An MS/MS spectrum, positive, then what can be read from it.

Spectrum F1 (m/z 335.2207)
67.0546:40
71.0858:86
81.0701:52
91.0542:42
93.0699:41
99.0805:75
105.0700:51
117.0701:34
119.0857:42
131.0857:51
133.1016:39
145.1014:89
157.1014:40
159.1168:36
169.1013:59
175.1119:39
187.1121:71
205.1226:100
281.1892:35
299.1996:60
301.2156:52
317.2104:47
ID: The ion is C20H31O4+. RT 4.2 min.
Assigned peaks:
67.0546 = C5H7+
71.0858 = C5H11+
81.0701 = C6H9+
91.0542 = C7H7+
93.0699 = C7H9+
99.0805 = C6H11O+
105.0700 = C8H9+
117.0701 = C9H9+
119.0857 = C9H11+
131.0857 = C10H11+
133.1016 = C10H13+
145.1014 = C11H13+
157.1014 = C12H13+
159.1168 = C12H15+
169.1013 = C13H13+
175.1119 = C12H15O+
187.1121 = C13H15O+
205.1226 = C13H17O2+
281.1892 = C20H25O+
299.1996 = C20H27O2+
317.2104 = C20H29O3+

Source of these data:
Organism: Mus musculus
Mass spectrometer: Q-Exactive
Preparation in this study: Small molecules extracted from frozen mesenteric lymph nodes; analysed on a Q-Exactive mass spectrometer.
Latitude and longitude as deposited: 32.84 N, 117.26 W
Medium: high-fat diet
Treatment: room air control
Time: 8 weeks
Genotype: LDLR knockout
Material: mesenteric lymph node
Dataset: Mouse Mesenteric Lymph Node Metabolites
